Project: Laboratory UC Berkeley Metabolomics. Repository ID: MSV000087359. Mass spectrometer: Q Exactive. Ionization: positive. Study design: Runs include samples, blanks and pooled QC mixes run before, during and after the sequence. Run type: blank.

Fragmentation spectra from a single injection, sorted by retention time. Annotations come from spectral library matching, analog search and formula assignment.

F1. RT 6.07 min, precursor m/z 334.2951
57.0704:57[C4H9+] 67.0546:29[C5H7+] 69.0702:70[C5H9+] 71.0858:58[C5H11+] 81.0700:86[C6H9+] 83.0856:89[C6H11+] 89.0597:76 95.0856:84[C7H11+] 97.1012:100[C7H13+] 107.0704:76 109.1013:70[C8H13+] 111.1170:44 123.1170:49 133.1014:35 245.2263:51[C18H29+ loss of H11NO4] 263.2369:52[C18H31O+ loss of H9NO3] 281.2477:50[C18H33O2+ loss of 2 H2O + NH3] 299.2581:55[C18H35O3+ loss of H2O + NH3]
-> [M+NH4]+ of C18H36O4. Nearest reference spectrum 9,10-Dihydroxystearic acid, CCCCCCCCC(O)C(O)CCCCCCCC(=O)O; the fit is partial, so an isomer is as likely. Branching and double-bond position are not determined by this spectrum.

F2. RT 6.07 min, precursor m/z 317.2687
55.0547:33[C4H7+] 57.0704:45[C4H9+] 67.0546:27[C5H7+] 69.0702:81[C5H9+] 71.0858:33[C5H11+] 81.0700:59[C6H9+] 83.0856:76[C6H11+] 85.0649:20[C5H9O+] 89.0597:33 95.0856:89[C7H11+] 97.1012:63[C7H13+] 107.0704:42[C4H11O3+] 109.1013:100[C8H13+] 111.1170:34[C8H15+] 115.0756:18[C6H11O2+] 123.1170:47[C9H15+] 151.1483:28[C11H19+] 165.1639:19[C12H21+]
-> C18H37O4+; most likely C18H36O4 as [M+H]+. No structure assigned. Likely class: Fatty Acyls.
Candidates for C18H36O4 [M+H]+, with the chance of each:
- 0.14 2,4-dihydroxyhexadecyl acetate, CCCCCCCCCCCCC(O)CC(O)COC(C)=O
- 0.86 something else

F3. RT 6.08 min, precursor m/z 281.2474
55.0547:24[C4H7+] 57.0704:50[C4H9+] 67.0546:39[C5H7+] 69.0702:48[C5H9+] 71.0494:27[C4H7O+] 71.0858:27[C5H11+] 81.0700:85[C6H9+] 83.0856:46[C6H11+] 93.0699:29[C7H9+] 95.0856:100[C7H11+] 97.1012:39[C7H13+] 107.0856:36[C8H11+] 109.1014:70[C8H13+] 121.1014:38[C9H13+] 123.1170:35[C9H15+] 135.1171:29[C10H15+] 149.1326:23[C11H17+] 265.2163:23[C17H29O2+ loss of CH4]
-> Composition C18H33O2+; not identified further. Co-elutes with F1, which gives this ion as a fragment: possibly formed in the source.

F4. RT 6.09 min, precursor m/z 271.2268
55.0547:31[C4H7+] 57.0704:69[C4H9+] 67.0546:35[C5H7+] 69.0702:93[C5H9+] 81.0701:83[C6H9+] 83.0857:83[C6H11+] 95.0856:100[C7H11+] 97.1013:65[C7H13+] 107.0857:36[C8H11+] 109.1013:70[C8H13+] 121.1015:47[C9H13+] 123.1170:45[C9H15+] 133.1016:40[C10H13+] 135.1171:45[C10H15+] 147.1171:37[C11H15+] 217.1951:80[C16H25+ loss of 3 H2O] 235.2059:45[C16H27O+ loss of 2 H2O] 237.1849:46
-> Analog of 12-Hydroxy lauric acid (O=C(O)CCCCCCCCCCCO); mass difference +54.0470, +C4H6. Ion C16H31O3+, neutral C16H30O3. The link is tentative.

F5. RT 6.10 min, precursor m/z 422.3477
69.0702:6[C5H9+] 83.0857:4 85.0649:6[C5H9O+] 89.0597:49 95.0856:4 97.1012:3 99.0805:8[C6H11O+] 107.0704:5[C4H11O3+] 109.1013:4[C8H13+] 111.1169:5[C8H15+] 123.1170:3 133.0862:28 151.0966:6[C6H15O4+] 177.1124:5 195.1232:100[C8H19O5+] 196.1265:8 211.2060:12[C14H27O+] 287.1592:4
-> C22H48NO6+; most likely C22H44O6 as [M+NH4]+. No structure assigned.

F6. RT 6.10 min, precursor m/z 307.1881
57.0704:17[C4H9+] 69.0702:5[C5H9+] 71.0859:19[C5H11+] 81.0701:6[C6H9+] 85.0649:5[C5H9O+] 85.1013:18[C6H13+] 89.0598:17 90.9767:17 95.0856:7[C7H11+] 109.1013:6[C8H13+] 121.1015:5[C9H13+] 123.0808:6[C8H11O+] 133.0860:5 139.0159:6 151.0967:19[C6H15O4+] 171.1381:5[C10H19O2+] 291.2530:8 307.1881:100[precursor]
-> C16H28NaO4+; most likely C16H28O4 as [M+Na]+. No structure assigned. Another ion of the same compound would help confirm this.

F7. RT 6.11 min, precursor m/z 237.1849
57.0704:100[C4H9+] 69.0702:30[C5H9+] 81.0701:48[C6H9+] 83.0857:61[C6H11+] 85.0649:28[C5H9O+] 89.0597:41 95.0856:79[C7H11+] 107.0857:45[C8H11+] 109.1013:73[C8H13+] 119.0858:29[C9H11+] 121.1014:78[C9H13+] 123.0807:35[C8H11O+] 123.1170:42[C9H15+] 135.1172:35[C10H15+] 161.1324:30[C12H17+ loss of C3H8O2] 181.1227:38[C11H17O2+ loss of C4H8] 203.1799:33 237.1851:76[precursor]
-> Composition C15H25O2+; not identified further. Co-elutes with F4, which gives this ion as a fragment: possibly formed in the source.

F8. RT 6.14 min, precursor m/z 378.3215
57.0340:7[C3H5O+] 71.0495:8[C4H7O+] 71.0858:7[C5H11+] 81.0701:9[C6H9+] 83.0857:8[C6H11+] 85.0649:7[C5H9O+] 89.0598:50 95.0855:16[C7H11+] 97.1012:7[C7H13+] 99.0805:7[C6H11O+] 109.1013:16[C8H13+] 123.1171:7[C9H15+] 133.0862:10 151.0966:100[C6H15O4+] 152.0999:7 193.1957:12[C14H25+] 211.2059:51 212.2096:8
-> C20H44NO5+; most likely C20H40O5 as [M+NH4]+. No structure assigned.
